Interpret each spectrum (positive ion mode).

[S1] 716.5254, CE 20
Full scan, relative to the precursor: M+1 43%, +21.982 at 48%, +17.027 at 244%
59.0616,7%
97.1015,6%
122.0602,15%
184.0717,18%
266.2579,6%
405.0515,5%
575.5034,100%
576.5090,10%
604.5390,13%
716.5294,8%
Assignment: Composition C39H75NO8P+; not identified further. Likely class: Glycerophospholipids. Estimated probability 0.98. tR 493 s.
Peak formulas, by exact mass: m/z 716.5294 C39H75NO8P+ precursor | m/z 575.5034 C37H67O4+ loss of C2H8NO4P | m/z 184.0717 C5H15NO4P+ | m/z 122.0602 C7H8NO+ | m/z 97.1015 C7H13+

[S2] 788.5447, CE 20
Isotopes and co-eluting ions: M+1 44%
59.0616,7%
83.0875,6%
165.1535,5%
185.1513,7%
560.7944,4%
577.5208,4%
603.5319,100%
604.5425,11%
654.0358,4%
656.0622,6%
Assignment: Level 3: PS 36:2 | C42H78NO10P | [M+H]+. tR 504 s.
Peak formulas, by exact mass: m/z 604.5425 C35H75NO4P+ loss of C7H4O6 | m/z 185.1513 C11H21O2+

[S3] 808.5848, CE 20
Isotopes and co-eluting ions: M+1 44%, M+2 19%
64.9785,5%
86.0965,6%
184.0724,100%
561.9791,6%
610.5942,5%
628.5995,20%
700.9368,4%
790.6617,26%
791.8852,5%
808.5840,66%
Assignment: phosphatidylcholine; PC 38:5; C46H82NO8P; [M+H]+. tR 515 s.
Peak formulas, by exact mass: m/z 808.5840 C46H83NO8P+ precursor | m/z 610.5942 C42H76NO+ loss of C4H7O7P | m/z 184.0724 C5H15NO4P+ | m/z 86.0965 C5H12N+

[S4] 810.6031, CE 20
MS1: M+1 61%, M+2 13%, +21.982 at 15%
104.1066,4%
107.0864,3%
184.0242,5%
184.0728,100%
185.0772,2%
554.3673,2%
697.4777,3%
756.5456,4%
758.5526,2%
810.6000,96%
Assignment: phosphatidylcholine; PC 38:4; C46H84NO8P; [M+H]+. tR 554 s.
Peak formulas, by exact mass: m/z 810.6000 C46H85NO8P+ precursor | m/z 184.0728 C5H15NO4P+ | m/z 184.0242 C7H6NO5+ | m/z 104.1066 C5H14NO+

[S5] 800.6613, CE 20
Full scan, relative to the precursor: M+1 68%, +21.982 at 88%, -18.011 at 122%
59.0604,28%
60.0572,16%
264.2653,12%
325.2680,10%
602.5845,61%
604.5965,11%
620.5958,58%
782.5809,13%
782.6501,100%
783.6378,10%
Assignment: C46H90NO9+; most likely C46H89NO9 as [M+H]+. No structure assigned. Likely class: Fatty Acyls. Estimated probability 0.95. tR 585 s.
Peak formulas, by exact mass: m/z 783.6378 C46H87O9+ loss of NH3 | m/z 782.6501 C46H88NO8+ loss of H2O | m/z 620.5958 C40H78NO3+ loss of C6H12O6 | m/z 604.5965 C40H78NO2+ loss of C6H12O7 | m/z 602.5845 C40H76NO2+ loss of C6H14O7 | m/z 264.2653 C18H34N+

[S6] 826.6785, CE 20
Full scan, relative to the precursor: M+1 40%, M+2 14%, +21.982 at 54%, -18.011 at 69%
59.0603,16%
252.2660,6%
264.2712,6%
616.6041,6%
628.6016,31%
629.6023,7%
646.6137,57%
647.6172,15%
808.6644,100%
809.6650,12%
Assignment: C48H92NO9+; most likely C48H91NO9 as [M+H]+. No structure assigned. Estimated probability 0.95. tR 587 s.
Peak formulas, by exact mass: m/z 808.6644 C48H90NO8+ loss of H2O | m/z 646.6137 C42H80NO3+ loss of C6H12O6 | m/z 628.6016 C42H78NO2+ loss of C6H14O7 | m/z 616.6041 C41H78NO2+ | m/z 264.2712 C18H34N+ | m/z 252.2660 C17H34N+

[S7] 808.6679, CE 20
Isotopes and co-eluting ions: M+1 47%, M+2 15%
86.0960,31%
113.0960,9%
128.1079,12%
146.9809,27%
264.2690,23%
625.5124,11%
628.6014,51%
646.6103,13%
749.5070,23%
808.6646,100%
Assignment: Head-group and chain ions give hexosylceramide: HexCer 18:1;O2/24:2, C48H89NO8, [M+H]+. Co-elutes with S6, which gives this ion as a fragment: possibly formed in the source. tR 590 s.
Peak formulas, by exact mass: m/z 808.6646 C48H90NO8+ precursor | m/z 646.6103 C42H80NO3+ loss of C6H10O5 | m/z 628.6014 C42H78NO2+ loss of C6H12O6 | m/z 264.2690 C18H34N+ | m/z 128.1079 C7H14NO+ | m/z 113.0960 C7H13O+

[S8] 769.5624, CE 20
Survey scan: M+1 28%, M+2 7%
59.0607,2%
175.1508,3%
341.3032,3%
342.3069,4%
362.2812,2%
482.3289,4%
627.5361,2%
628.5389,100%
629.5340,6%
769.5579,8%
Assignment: No annotation. tR 607 s.

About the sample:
Source given for the study: Mesocricetus auratus
Acquired on: Agilent 6545 QTOF
Study design: Untargeted lipidomics of Syrian hamster brain across hibernation stages: torpor, arousal and euthermic control. The study uses iterative MS/MS to annotate brain lipids and re-identify a methylated lysophosphatidic acid that increases in torpor.
Sample: chromatography: Reversed phase; Agilent InfinityLab Poroshell 120 EC-C18 (100 x 3mm,2.7um); material: Brain
Dataset: Advanced Lipidomics Using UHPLC-ESI-QTOF-MS/MS Reveals Novel Lipids in Hibernating Syrian Hamsters
